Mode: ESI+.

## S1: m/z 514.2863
strong (>30%): 89.060 [C4H9O2+] 113.060 [C6H9O2+]
medium (5-30%): 69.034 [C4H5O+] 73.029 [C3H5O2+] 87.045 [C4H7O2+] 103.039 [C4H7O3+] 114.063 129.055 [C6H9O3+] 133.086 173.060
C22H44NO12+; most likely C22H40O12 as [M+NH4]+. No structure assigned. Observed at 6.7 min.
Candidates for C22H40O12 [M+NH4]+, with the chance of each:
- C=C(C)C(=O)OCCOCCOCCOCCOCCOCCOCCOCCOCC(=O)O: 0.21
- C=C(C)C(=O)OCCOC(=O)COCCOCCOCCOCCOCCOCCOCCO (in silico): 0.09
- other: 0.70

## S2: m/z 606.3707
strong (>30%): 89.060 [C4H9O2+] 113.060 [C6H9O2+] 133.086
medium (5-30%): 73.029 [C3H5O2+] 87.045 [C4H7O2+] 105.034 [C7H5O+] 129.055 [C6H9O3+] 131.070 [C6H11O3+] 173.060 175.075 [C11H11O2+]
C26H56NO14+; most likely C26H52O14 as [M+NH4]+. No structure assigned. Observed at 7.1 min.
Candidates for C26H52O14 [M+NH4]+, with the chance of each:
- COC(=O)CCOCCOCCOCCOCCOCCOCCOCCOCCOCCOCCOCCO: 0.27
- OCCOCCOCCOCCOCCOCCOC=COCCOCCOCCOCCOCCOCCO (in silico): 0.04
- CC(=O)OCCOCCOCCOCCOCCOCCOCCOCCOCCOCCOCCOCCO (in silico): 0.03
- other: 0.66

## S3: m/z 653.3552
strong (>30%): 89.060 [C4H9O2+] 113.060 [C6H9O2+] 133.086
medium (5-30%): 73.029 [C3H5O2+] 87.045 [C4H7O2+] 105.034 [C7H5O+] 169.101 [C13H13+] 175.076 [C11H11O2+] 211.148 [C16H19+] 241.143 [C13H21O4+]
Composition C34H53O12+; not identified further. Observed at 10.4 min.

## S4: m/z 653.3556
strong (>30%): 89.060 [C4H9O2+] 113.060 [C6H9O2+]
medium (5-30%): 87.045 [C4H7O2+] 105.034 [C7H5O+] 133.086 151.112 [C10H15O+] 179.107 [C11H15O2+] 197.117 [C11H17O3+] 211.148 [C16H19+] 241.143 [C13H21O4+]
Composition C34H53O12+; not identified further. Observed at 14.2 min.

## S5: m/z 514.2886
strong (>30%): 89.060 [C4H9O2+] 113.060 [C6H9O2+]
medium (5-30%): 87.045 [C4H7O2+] 105.034 [C7H5O+] 114.063 133.086 167.070 [C9H11O3+]
weak (<5%): 73.029 [C3H5O2+] 171.138 [C10H19O2+] 173.060
C22H44NO12+; most likely C22H40O12 as [M+NH4]+. No structure assigned. Class: Carboxylic acids and derivatives. Observed at 14.6 min.
Candidates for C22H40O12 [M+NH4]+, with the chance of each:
- C=C(C)C(=O)OCCOCCOCCOCCOCCOCCOCCOCCOCC(=O)O: 0.21
- C=C(C)C(=O)OCCOC(=O)COCCOCCOCCOCCOCCOCCOCCO (in silico): 0.09
- other: 0.70

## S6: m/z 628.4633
strong (>30%): 227.200 [C14H27O2+]
medium (5-30%): 59.050 [C3H7O+] 89.060 [C4H9O2+] 103.076 [C5H11O2+] 105.034 [C7H5O+] 113.060 [C6H9O2+] 133.086 228.204
weak (<5%): 69.034 173.060
C31H66NO11+; most likely C31H62O11 as [M+NH4]+. No structure assigned. Observed at 20.8 min.
Candidates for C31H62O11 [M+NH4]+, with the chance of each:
- CCCCCCCCCCCC(=O)OCCOCCOCCOCCOCCOCCOCCOCCOCCOC: 0.58
- other: 0.42

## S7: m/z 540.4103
strong (>30%): 227.200 [C14H27O2+]
medium (5-30%): 59.050 [C3H7O+] 103.076 [C5H11O2+] 228.204
weak (<5%): 89.060 [C4H9O2+]
C27H58NO9+; most likely C27H54O9 as [M+NH4]+. No structure assigned. Observed at 21.0 min.
Candidates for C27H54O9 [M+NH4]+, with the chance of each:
- CCCCCCCCCCCC(=O)OCCOCCOCCOCCOCCOCCOCCOC: 0.54
- other: 0.46

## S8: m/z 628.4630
strong (>30%): 227.200 [C14H27O2+]
medium (5-30%): 59.050 [C3H7O+] 89.060 [C4H9O2+] 103.076 [C5H11O2+] 105.034 [C7H5O+] 113.060 [C6H9O2+] 228.204
weak (<5%): 133.086
C31H66NO11+; most likely C31H62O11 as [M+NH4]+. No structure assigned. Observed at 21.3 min.
Candidates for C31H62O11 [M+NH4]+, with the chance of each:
- CCCCCCCCCCCC(=O)OCCOCCOCCOCCOCCOCCOCCOCCOCCOC: 0.58
- other: 0.42

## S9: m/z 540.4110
strong (>30%): 227.200 [C14H27O2+]
medium (5-30%): 59.050 [C3H7O+] 103.076 [C5H11O2+] 228.204
weak (<5%): 89.060 [C4H9O2+] 113.060
C27H58NO9+; most likely C27H54O9 as [M+NH4]+. No structure assigned. Observed at 21.7 min.
Candidates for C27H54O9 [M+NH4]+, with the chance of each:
- CCCCCCCCCCCC(=O)OCCOCCOCCOCCOCCOCCOCCOC: 0.54
- other: 0.46

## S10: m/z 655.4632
strong (>30%): 89.060 [C4H9O2+] 105.034 [C7H5O+] 113.060 [C6H9O2+] 227.200 [C14H27O2+]
medium (5-30%): 59.050 [C3H7O+] 69.034 [C4H5O+] 103.076 [C5H11O2+] 133.086 173.060 228.204
Composition C33H67O12+; not identified further. Another ion of the same compound would help confirm this. Observed at 22.0 min.

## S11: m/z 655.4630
strong (>30%): 89.060 [C4H9O2+] 113.060 [C6H9O2+] 227.200 [C14H27O2+]
medium (5-30%): 59.050 [C3H7O+] 69.034 [C4H5O+] 103.076 [C5H11O2+] 105.034 [C7H5O+] 133.086 173.060 228.204
Composition C33H67O12+; not identified further. Another ion of the same compound would help confirm this. Observed at 22.4 min.

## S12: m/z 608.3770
strong (>30%): 89.060 [C4H9O2+] 113.060 [C6H9O2+] 125.000 [C4H6KO2+] 133.086 169.026 [C6H10KO3+]
medium (5-30%): 57.071 [C4H9+] 59.050 [C3H7O+] 71.086 [C5H11+] 85.102 [C6H13+] 105.034 [C7H5O+]
Composition C28H59KNO10+; not identified further. Another ion of the same compound would help confirm this. Observed at 23.2 min.

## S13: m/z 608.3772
strong (>30%): 89.060 [C4H9O2+] 113.060 [C6H9O2+] 125.000 [C4H6KO2+] 169.026 [C6H10KO3+]
medium (5-30%): 57.071 [C4H9+] 59.050 [C3H7O+] 71.086 [C5H11+] 85.102 [C6H13+] 105.034 [C7H5O+] 133.086
Composition C28H59KNO10+; not identified further. Another ion of the same compound would help confirm this. Observed at 23.7 min.

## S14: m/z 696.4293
strong (>30%): 89.060 [C4H9O2+] 125.000 [C4H6KO2+] 169.026 [C6H10KO3+]
medium (5-30%): 57.071 [C4H9+] 71.086 [C5H11+] 85.102 [C6H13+] 87.045 [C4H7O2+] 105.034 [C7H5O+] 113.060 [C6H9O2+] 133.086
Composition C32H67KNO12+; not identified further. Another ion of the same compound would help confirm this. Observed at 24.8 min.

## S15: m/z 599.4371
strong (>30%): 89.060 [C4H9O2+] 227.200 [C14H27O2+]
medium (5-30%): 57.071 [C4H9+] 59.050 [C3H7O+] 71.086 [C5H11+] 73.065 [C4H9O+] 85.102 [C6H13+] 87.045 [C4H7O2+] 133.086 228.204
Composition C30H63O11+; not identified further. Another ion of the same compound would help confirm this. Observed at 26.9 min.

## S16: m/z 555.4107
strong (>30%): 89.060 [C4H9O2+] 227.200 [C14H27O2+]
medium (5-30%): 57.071 [C4H9+] 59.050 [C3H7O+] 71.086 [C5H11+] 73.066 [C4H9O+] 85.102 [C6H13+] 87.045 [C4H7O2+] 133.086 228.204
Composition C28H59O10+; not identified further. Class: Organooxygen compounds. Observed at 27.0 min.

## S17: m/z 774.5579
strong (>30%): 89.060 [C4H9O2+] 113.060 [C6H9O2+] 227.200 [C14H27O2+] 255.232 [C16H31O2+]
medium (5-30%): 59.050 [C3H7O+] 73.029 [C3H5O2+] 87.045 [C4H7O2+] 105.034 [C7H5O+] 133.086 256.235
C38H80NO14+; most likely C38H76O14 as [M+NH4]+. No structure assigned. Observed at 27.9 min.
Candidates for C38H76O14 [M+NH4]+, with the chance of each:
- CCCCCCCCCCCCCC(=O)OCCOCCOCCOCCOCCOCCOCCOCCOCCOCCOCCOCCO: 0.46
- other: 0.54

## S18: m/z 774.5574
strong (>30%): 59.050 [C3H7O+] 89.060 [C4H9O2+] 113.060 [C6H9O2+] 227.200 [C14H27O2+] 255.232 [C16H31O2+]
medium (5-30%): 73.029 [C3H5O2+] 87.045 [C4H7O2+] 105.034 [C7H5O+] 133.086 256.235
C38H80NO14+; most likely C38H76O14 as [M+NH4]+. No structure assigned. Observed at 28.6 min.
Candidates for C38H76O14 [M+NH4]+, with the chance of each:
- CCCCCCCCCCCCCC(=O)OCCOCCOCCOCCOCCOCCOCCOCCOCCOCCOCCOCCO: 0.46
- other: 0.54

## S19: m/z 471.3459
strong (>30%): 99.081 [C6H11O+] 115.076 [C6H11O2+] 117.091 [C6H13O2+]
medium (5-30%): 133.086 157.122 [C9H17O2+] 175.133 [C9H19O3+] 227.201 [C14H27O2+] 299.258 [C18H35O3+] 453.385 469.378
Composition C30H47O4+; not identified further. Observed at 29.8 min.

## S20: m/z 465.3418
strong (>30%): 227.200 [C14H27O2+] 255.232 [C16H31O2+]
medium (5-30%): 57.071 [C4H9+] 59.050 [C3H7O+] 89.060 [C4H9O2+] 101.060 [C5H9O2+] 171.138 [C10H19O2+] 228.204
weak (<5%): 73.029 [C3H5O2+] 256.235
Composition C24H49O8+; not identified further. Observed at 29.8 min.

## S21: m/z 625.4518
strong (>30%): 59.050 [C3H7O+] 89.060 [C4H9O2+] 102.128 255.232 [C16H31O2+]
medium (5-30%): 87.045 [C4H7O2+] 113.060 [C6H9O2+] 133.086 171.138 [C10H19O2+] 227.200 [C14H27O2+] 256.235
Composition C32H65O11+; not identified further. Another ion of the same compound would help confirm this. Observed at 30.1 min.

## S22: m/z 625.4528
strong (>30%): 59.050 [C3H7O+] 89.060 [C4H9O2+] 255.232 [C16H31O2+]
medium (5-30%): 87.045 [C4H7O2+] 113.060 [C6H9O2+] 133.086 149.023 171.138 [C10H19O2+] 227.200 [C14H27O2+] 256.235
Composition C32H65O11+; not identified further. Another ion of the same compound would help confirm this. Observed at 30.4 min.

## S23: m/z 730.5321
strong (>30%): 89.060 [C4H9O2+] 255.232 [C16H31O2+]
medium (5-30%): 59.050 [C3H7O+] 73.029 [C3H5O2+] 87.045 [C4H7O2+] 113.060 [C6H9O2+] 133.086 171.138 [C10H19O2+] 241.216 [C15H29O2+] 256.235
C36H76NO13+; most likely C36H72O13 as [M+NH4]+. No structure assigned. Class: Fatty Acyls. Observed at 30.9 min.
Candidates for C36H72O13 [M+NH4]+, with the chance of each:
- CCCCCCCCCCCCCC(=O)OCCOCCOCCOCCOCCOCCOCCOCCOCCOCCOCCO: 0.57
- other: 0.43

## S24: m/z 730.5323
strong (>30%): 89.060 [C4H9O2+] 255.232 [C16H31O2+]
medium (5-30%): 59.050 [C3H7O+] 87.045 [C4H7O2+] 113.060 [C6H9O2+] 133.086 171.138 [C10H19O2+] 256.235
C36H76NO13+; most likely C36H72O13 as [M+NH4]+. No structure assigned. Observed at 31.7 min.
Candidates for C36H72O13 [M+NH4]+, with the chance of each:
- CCCCCCCCCCCCCC(=O)OCCOCCOCCOCCOCCOCCOCCOCCOCCOCCOCCO: 0.58
- other: 0.42

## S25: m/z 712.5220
strong (>30%): 59.050 [C3H7O+] 89.060 [C4H9O2+] 149.023 171.138 [C10H19O2+] 199.169 [C12H23O2+] 255.232 [C16H31O2+]
medium (5-30%): 87.045 [C4H7O2+] 113.060 [C6H9O2+] 133.086 200.173
Composition C36H74NO12+; not identified further. Another ion of the same compound would help confirm this. Observed at 31.7 min.

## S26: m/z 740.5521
strong (>30%): 89.060 [C4H9O2+] 309.278 [C20H37O2+]
medium (5-30%): 59.050 [C3H7O+] 87.045 [C4H7O2+] 113.060 [C6H9O2+] 133.086 149.023 283.263 [C18H35O2+] 299.061 310.282
C38H78NO12+; most likely C38H74O12 as [M+NH4]+. No structure assigned. Observed at 35.3 min.
Candidates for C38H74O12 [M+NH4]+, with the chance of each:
- CCCCCCCCC=CCCCCCCCC(=O)OCCOCCOCCOCCOCCOCCOCCOCCOCCOCCO (in silico): 0.19
- other: 0.81

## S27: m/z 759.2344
strong (>30%): 175.133 [C9H19O3+] 283.263 399.362 428.388 429.392
medium (5-30%): 233.175 313.273 328.180 381.351 400.366
Level 4: C33H49BrCl2N6O5 | [M+H]+. Observed at 36.4 min.

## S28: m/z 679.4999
strong (>30%): 57.071 [C4H9+] 71.086 [C5H11+] 85.102 [C6H13+] 95.086 [C7H11+] 171.138 [C10H19O2+] 227.200 [C14H27O2+] 239.237 [C16H31O+] 313.273 [C19H37O3+]
medium (5-30%): 81.070 [C6H9+] 109.101 [C8H13+]
Composition C36H71O11+; not identified further. Another ion of the same compound would help confirm this. Observed at 37.6 min.

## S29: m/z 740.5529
strong (>30%): 171.138 [C10H19O2+] 227.200 [C14H27O2+]
medium (5-30%): 57.071 [C4H9+] 59.050 [C3H7O+] 149.023 172.141 199.169 [C12H23O2+] 228.204
weak (<5%): 89.060 [C4H9O2+] 117.091 [C6H13O2+]
C38H78NO12+; most likely C38H74O12 as [M+NH4]+. No structure assigned. Class: Glycerolipids. Observed at 38.1 min.
Candidates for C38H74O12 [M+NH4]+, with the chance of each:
- CCCCCCCCCCCC(=O)OCCOCCOCCOCCOCCOCCOCCOCCOCCOC(=O)CCCCCCC: 0.51
- CCCCCCCCCCCC(=O)OCCOCCOCCOCCOCCOCCOCCOCCOCCOC(=O)C(CC)CCCC: 0.06
- other: 0.43

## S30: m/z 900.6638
strong (>30%): 199.169 [C12H23O2+] 227.200 [C14H27O2+]
medium (5-30%): 87.045 [C4H7O2+] 89.060 [C4H9O2+] 115.076 [C6H11O2+] 117.091 [C6H13O2+] 200.173 228.204
weak (<5%): 95.086 [C7H11+] 113.060 [C6H9O2+]
C46H94NO15+; most likely C46H90O15 as [M+NH4]+. No structure assigned. Observed at 39.5 min.
Candidates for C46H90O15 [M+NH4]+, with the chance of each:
- CCCCCCCCCCCC(=O)OCCOCCOCCOCCOCCOCCOCCOCCOCCOCCOCCOCCOC(=O)CCCCCCCCC: 0.48
- CCCCCCCCCCCCCC(=O)OCCOCCOCCOCCOCCOCCOCCOCCOCCOCCOCCOCCOC(=O)CCCCCCC (in silico): 0.08
- other: 0.44

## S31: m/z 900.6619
strong (>30%): 171.138 [C10H19O2+] 199.169 [C12H23O2+] 227.200 [C14H27O2+] 255.232 [C16H31O2+]
medium (5-30%): 87.045 [C4H7O2+] 89.060 [C4H9O2+] 113.060 [C6H9O2+] 115.076 [C6H11O2+] 117.091 [C6H13O2+] 228.204
C46H94NO15+; most likely C46H90O15 as [M+NH4]+. No structure assigned. Class: Glycerolipids. Observed at 40.3 min.
Candidates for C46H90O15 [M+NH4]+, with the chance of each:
- CCCCCCCCCCCC(=O)OCCOCCOCCOCCOCCOCCOCCOCCOCCOCCOCCOCCOC(=O)CCCCCCCCC: 0.48
- CCCCCCCCCCCCCC(=O)OCCOCCOCCOCCOCCOCCOCCOCCOCCOCCOCCOCCOC(=O)CCCCCCC (in silico): 0.08
- other: 0.44

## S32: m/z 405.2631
strong (>30%): 149.023
medium (5-30%): 57.071 [C4H9+] 69.071 [C5H9+] 71.086 [C5H11+] 109.102 [C8H13+] 126.128 127.112 [C8H15O+] 128.144 165.018 [C8H5O4+]
weak (<5%): 150.027
Composition C24H37O5+; not identified further. Class: Benzene and substituted derivatives. Observed at 40.5 min.

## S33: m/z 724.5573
strong (>30%): 199.169 [C12H23O2+] 227.200 [C14H27O2+]
medium (5-30%): 59.050 [C3H7O+] 71.086 [C5H11+] 149.023 200.173 228.204
weak (<5%): 57.034 [C3H5O+] 57.071 [C4H9+] 87.045 [C4H7O2+]
C38H78NO11+; most likely C38H74O11 as [M+NH4]+. No structure assigned. Observed at 41.3 min.
Candidates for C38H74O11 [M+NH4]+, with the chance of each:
- CCCCCCCCCCCC(=O)OCCOCCOCCOCCOCCOCCOCCOCCOC(=O)CCCCCCCCC: 0.30
- other: 0.70

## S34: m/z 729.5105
strong (>30%): 59.050 [C3H7O+] 149.023 729.511 [C38H74NaO11+ precursor]
medium (5-30%): 57.034 [C3H5O+] 57.071 [C4H9+] 71.086 [C5H11+] 81.071 [C6H9+] 87.045 [C4H7O2+] 115.076 [C6H11O2+] 117.091 [C6H13O2+]
C38H74NaO11+; most likely C38H74O11 as [M+Na]+. No structure assigned. Class: Glycerolipids. Another ion of the same compound would help confirm this. Observed at 41.8 min.

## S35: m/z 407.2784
strong (>30%): 149.023
medium (5-30%): 57.071 [C4H9+] 69.071 [C5H9+] 71.086 [C5H11+] 109.102 [C8H13+] 127.112 [C8H15O+] 150.027 165.018 [C8H5O4+]
weak (<5%): 128.144
C24H39O5+; most likely C24H38O5 as [M+H]+. No structure assigned. Class: Benzene and substituted derivatives. Observed at 41.9 min.

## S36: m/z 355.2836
strong (>30%): 57.071 [C4H9+] 67.055 [C5H7+] 69.071 [C5H9+] 71.086 [C5H11+] 81.070 [C6H9+] 83.086 [C6H11+] 95.086 [C7H11+] 97.102 [C7H13+] 109.102 [C8H13+] 121.101 [C9H13+]
C21H39O4+; most likely C21H38O4 as [M+H]+. No structure assigned. Observed at 42.1 min.

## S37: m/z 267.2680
strong (>30%): 57.071 [C4H9+] 67.055 [C5H7+] 69.071 [C5H9+] 71.086 [C5H11+] 81.071 [C6H9+] 83.086 [C6H11+] 85.102 [C6H13+] 95.086 [C7H11+] 109.102 [C8H13+]
medium (5-30%): 97.102 [C7H13+]
Composition C18H35O+; not identified further. Class: Fatty Acyls. Observed at 42.1 min.

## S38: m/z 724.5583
strong (>30%): 59.050 [C3H7O+] 149.023 171.138 [C10H19O2+] 199.169 [C12H23O2+] 227.200 [C14H27O2+] 255.232 [C16H31O2+]
medium (5-30%): 57.071 [C4H9+] 71.086 [C5H11+] 200.173 228.204
C38H78NO11+; most likely C38H74O11 as [M+NH4]+. No structure assigned. Observed at 42.1 min.
Candidates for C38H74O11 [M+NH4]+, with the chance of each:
- CCCCCCCCCCCC(=O)OCCOCCOCCOCCOCCOCCOCCOCCOC(=O)CCCCCCCCC: 0.48
- CCCCCCCCCCCCCC(=O)OCCOCCOCCOCCOCCOCCOCCOCCOC(=O)CCCCCCC (in silico): 0.06
- other: 0.46

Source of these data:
Organism or sample type: Theonella swinhoei
Acquired on: Q Exactive
Strain: yellow chemotype
Study: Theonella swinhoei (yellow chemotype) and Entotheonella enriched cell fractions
